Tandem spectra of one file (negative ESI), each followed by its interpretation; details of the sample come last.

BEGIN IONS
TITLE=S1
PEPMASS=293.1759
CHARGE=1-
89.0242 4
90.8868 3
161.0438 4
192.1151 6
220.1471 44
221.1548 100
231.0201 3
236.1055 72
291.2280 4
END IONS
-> Formula only (level 4): ion C17H25O4-; adduct uncertain. Eluted at 0.4 min. Collision energy 30.
Assigned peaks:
  236.1055 = C13H16O4-•
  221.1548 = C14H21O2- (C3H4O2 lost)
  220.1471 = C14H20O2-•
  89.0242 = C3H5O3-

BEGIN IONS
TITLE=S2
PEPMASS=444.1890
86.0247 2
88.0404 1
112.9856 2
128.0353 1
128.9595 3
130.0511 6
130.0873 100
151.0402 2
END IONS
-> Not annotated. Eluted at 0.7 min. Collision energy 30.

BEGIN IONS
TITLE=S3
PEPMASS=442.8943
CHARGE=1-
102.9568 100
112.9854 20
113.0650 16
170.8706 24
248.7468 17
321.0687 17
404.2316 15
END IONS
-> No confident match or formula. Eluted at 0.0 min. Collision energy 30.

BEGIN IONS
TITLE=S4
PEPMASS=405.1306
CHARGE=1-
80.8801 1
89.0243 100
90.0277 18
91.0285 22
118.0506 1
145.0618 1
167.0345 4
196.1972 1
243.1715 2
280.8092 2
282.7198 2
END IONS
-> Not annotated. Eluted at 0.7 min. Collision energy 30.

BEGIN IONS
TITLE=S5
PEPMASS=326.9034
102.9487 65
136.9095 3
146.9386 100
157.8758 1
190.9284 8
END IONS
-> No annotation. Eluted at 0.2 min. Collision energy 30.

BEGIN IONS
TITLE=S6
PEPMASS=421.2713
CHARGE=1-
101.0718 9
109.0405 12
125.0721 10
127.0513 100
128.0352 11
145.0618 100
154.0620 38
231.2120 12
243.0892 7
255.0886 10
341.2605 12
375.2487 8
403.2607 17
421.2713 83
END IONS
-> Ion C23H37N2O5-, likely [M-H]- of C23H38N2O5; structure open. Likely class: Carboxylic acids and derivatives. Eluted at 0.9 min. Collision energy 30.
Assigned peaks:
  421.2713 = C23H37N2O5- precursor
  403.2607 = C23H35N2O4- (H2O lost)
  341.2605 = C22H33N2O- (CH4O4 lost)
  231.2120 = C17H27- (C6H10N2O5 lost)
  145.0618 = C5H9N2O3-
  128.0352 = C5H6NO3-
  127.0513 = C5H7N2O2-
  125.0721 = C6H9N2O-
  109.0405 = C5H5N2O-
  101.0718 = C4H9N2O-

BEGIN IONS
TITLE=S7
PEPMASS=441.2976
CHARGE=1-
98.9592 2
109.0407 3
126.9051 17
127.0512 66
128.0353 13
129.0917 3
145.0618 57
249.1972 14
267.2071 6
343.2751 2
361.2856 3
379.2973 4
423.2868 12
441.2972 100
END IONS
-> Ion C23H41N2O6-, likely [M-H]- of C23H42N2O6; structure open. Likely class: Carboxylic acids and derivatives. Eluted at 0.8 min. Collision energy 30.
Assigned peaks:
  441.2972 = C23H41N2O6- precursor
  423.2868 = C23H39N2O5- (H2O lost)
  379.2973 = C22H39N2O3- (CH2O3 lost)
  267.2071 = C15H27N2O2- (C8H14O4 lost)
  249.1972 = C15H25N2O- (C8H16O5 lost)
  145.0618 = C5H9N2O3-
  128.0353 = C5H6NO3-
  127.0512 = C5H7N2O2-
  109.0407 = C5H5N2O-

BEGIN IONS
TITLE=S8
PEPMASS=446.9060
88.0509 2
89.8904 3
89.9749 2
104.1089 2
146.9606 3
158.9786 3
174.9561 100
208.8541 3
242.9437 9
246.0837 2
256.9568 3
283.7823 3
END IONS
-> Not annotated. Eluted at 0.3 min. Collision energy 30.

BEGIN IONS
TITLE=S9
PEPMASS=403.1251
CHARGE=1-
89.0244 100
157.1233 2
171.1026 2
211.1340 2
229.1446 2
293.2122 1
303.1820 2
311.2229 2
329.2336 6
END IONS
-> Composition C17H23O11-; not identified further. Eluted at 0.8 min. Collision energy 30.
Assigned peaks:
  89.0244 = C3H5O3-

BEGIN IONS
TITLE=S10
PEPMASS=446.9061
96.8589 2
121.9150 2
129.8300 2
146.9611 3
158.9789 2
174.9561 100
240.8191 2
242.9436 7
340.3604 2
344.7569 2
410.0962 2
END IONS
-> No confident match or formula. Eluted at 0.5 min. Collision energy 30.

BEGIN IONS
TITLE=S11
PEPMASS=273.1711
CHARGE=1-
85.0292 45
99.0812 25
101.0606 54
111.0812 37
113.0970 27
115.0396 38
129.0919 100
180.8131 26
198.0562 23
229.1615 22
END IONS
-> Composition C14H25O5-; not identified further. Eluted at 0.9 min. Collision energy 30.
Structure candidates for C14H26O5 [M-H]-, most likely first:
  CCCCCC(O)C1CC(O)C(CCCC(=O)O)O1, p=32%
  other, p=68%
Assigned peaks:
  129.0919 = C7H13O2- (C7H12O3 lost)
  115.0396 = C5H7O3- (C9H18O2 lost)
  113.0970 = C7H13O- (C7H12O4 lost)
  111.0812 = C7H11O- (C7H14O4 lost)
  101.0606 = C5H9O2- (C9H16O3 lost)
  99.0812 = C6H11O- (C8H14O4 lost)
  85.0292 = C4H5O2- (C10H20O3 lost)

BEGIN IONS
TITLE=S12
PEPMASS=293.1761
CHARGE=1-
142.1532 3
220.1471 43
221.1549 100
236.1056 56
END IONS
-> Ion C17H25O4-, likely [M-H]- of C17H26O4; structure open. Eluted at 0.1 min. Collision energy 30.
Structure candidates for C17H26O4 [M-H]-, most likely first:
  CC(C)(C)C1=CC(O)(CCC(=O)O)C=C(C(C)(C)C)C1=O, p=36%
  CCOC(=O)C1=CC(O)(C(C)(C)C)C(=O)C(C(C)(C)C)=C1, p=4%
  (3,5-ditert-butyl-4-hydroxyphenyl) 3-hydroxypropanoate, CC(C)(C)c1cc(OC(=O)CCO)cc(C(C)(C)C)c1O, p=4%
  other, p=56%
Assigned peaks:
  236.1056 = C13H16O4-•
  221.1549 = C14H21O2- (C3H4O2 lost)
  220.1471 = C14H20O2-•

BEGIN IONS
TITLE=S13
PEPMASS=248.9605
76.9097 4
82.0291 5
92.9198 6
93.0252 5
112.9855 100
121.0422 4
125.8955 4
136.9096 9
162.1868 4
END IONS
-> No annotation. Eluted at 0.3 min. Collision energy 30.

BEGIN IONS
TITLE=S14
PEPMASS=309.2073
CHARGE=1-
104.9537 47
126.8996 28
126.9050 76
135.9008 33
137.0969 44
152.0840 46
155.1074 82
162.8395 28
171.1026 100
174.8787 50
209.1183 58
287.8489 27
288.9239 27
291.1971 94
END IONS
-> Composition C18H29O4-; not identified further. Eluted at 0.1 min. Collision energy 30.
Assigned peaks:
  291.1971 = C18H27O3- (H2O lost)
  209.1183 = C12H17O3- (C6H12O lost)
  171.1026 = C9H15O3- (C9H14O lost)
  155.1074 = C9H15O2- (C9H14O2 lost)
  152.0840 = C9H12O2-•
  137.0969 = C9H13O- (C9H16O3 lost)

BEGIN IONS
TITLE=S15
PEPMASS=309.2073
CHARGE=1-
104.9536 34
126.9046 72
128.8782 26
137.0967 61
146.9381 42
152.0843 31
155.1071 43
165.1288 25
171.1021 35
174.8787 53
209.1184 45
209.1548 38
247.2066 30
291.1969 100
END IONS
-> Composition C18H29O4-; not identified further. Eluted at 0.0 min. Collision energy 30.
Assigned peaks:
  291.1969 = C18H27O3- (H2O lost)
  247.2066 = C17H27O- (CH2O3 lost)
  209.1548 = C13H21O2- (C5H8O2 lost)
  209.1184 = C12H17O3- (C6H12O lost)
  171.1021 = C9H15O3- (C9H14O lost)
  165.1288 = C11H17O- (C7H12O3 lost)
  155.1071 = C9H15O2- (C9H14O2 lost)
  152.0843 = C9H12O2-•
  137.0967 = C9H13O- (C9H16O3 lost)

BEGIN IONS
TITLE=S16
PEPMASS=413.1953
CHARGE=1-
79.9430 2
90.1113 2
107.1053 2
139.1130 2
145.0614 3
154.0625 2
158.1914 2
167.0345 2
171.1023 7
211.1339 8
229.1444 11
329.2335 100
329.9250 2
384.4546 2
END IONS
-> Unknown. Eluted at 0.9 min. Collision energy 30.

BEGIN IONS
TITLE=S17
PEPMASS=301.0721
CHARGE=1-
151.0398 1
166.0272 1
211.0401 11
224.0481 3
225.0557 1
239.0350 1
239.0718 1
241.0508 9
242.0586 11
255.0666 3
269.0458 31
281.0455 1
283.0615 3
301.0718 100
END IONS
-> Composition C16H13O6-; not identified further. Eluted at 0.9 min. Collision energy 30.
Assigned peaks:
  301.0718 = C16H13O6- precursor
  283.0615 = C16H11O5- (H2O lost)
  269.0458 = C15H9O5- (CH4O lost)
  255.0666 = C15H11O4- (CH2O2 lost)
  242.0586 = C14H10O4-•
  241.0508 = C14H9O4- (C2H4O2 lost)
  225.0557 = C14H9O3- (C2H4O3 lost)
  224.0481 = C14H8O3-•
  211.0401 = C13H7O3- (C3H6O3 lost)

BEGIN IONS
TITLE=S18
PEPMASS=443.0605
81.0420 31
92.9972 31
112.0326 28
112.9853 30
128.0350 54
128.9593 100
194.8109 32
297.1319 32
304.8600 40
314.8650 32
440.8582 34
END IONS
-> Unassigned. Eluted at 0.8 min. Collision energy 30.

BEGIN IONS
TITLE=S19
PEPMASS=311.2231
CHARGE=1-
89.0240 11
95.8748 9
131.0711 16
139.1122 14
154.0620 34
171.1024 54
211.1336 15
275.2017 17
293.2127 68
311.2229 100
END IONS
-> Composition C18H31O4-; not identified further. May be an in-source fragment. Eluted at 0.8 min. Collision energy 30.
Assigned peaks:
  311.2229 = C18H31O4- precursor
  293.2127 = C18H29O3- (H2O lost)
  275.2017 = C18H27O2- (2 H2O lost)
  211.1336 = C12H19O3- (C6H12O lost)
  171.1024 = C9H15O3- (C9H16O lost)
  139.1122 = C9H15O- (C9H16O3 lost)
  131.0711 = C6H11O3- (C12H20O lost)
  89.0240 = C3H5O3-

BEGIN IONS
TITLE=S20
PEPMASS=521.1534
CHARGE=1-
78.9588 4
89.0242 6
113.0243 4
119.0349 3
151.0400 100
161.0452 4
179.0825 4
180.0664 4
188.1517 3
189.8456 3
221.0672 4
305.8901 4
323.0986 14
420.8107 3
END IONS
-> Composition C21H29O15-; not identified further. Eluted at 0.7 min. Collision energy 30.
Assigned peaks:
  323.0986 = C12H19O10- (C9H10O5 lost)
  161.0452 = C6H9O5-
  151.0400 = C8H7O3-
  113.0243 = C5H5O3-
  89.0242 = C3H5O3-

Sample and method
Sample origin: Helicoverpa armigera
Instrument: Thermo Fusion Tribrid Orbitrap
Time: mid response (12-24 h)
Material: whole larvae
Treatment: artificial diet (control)
Medium: artificial diet
Method: negative mode
This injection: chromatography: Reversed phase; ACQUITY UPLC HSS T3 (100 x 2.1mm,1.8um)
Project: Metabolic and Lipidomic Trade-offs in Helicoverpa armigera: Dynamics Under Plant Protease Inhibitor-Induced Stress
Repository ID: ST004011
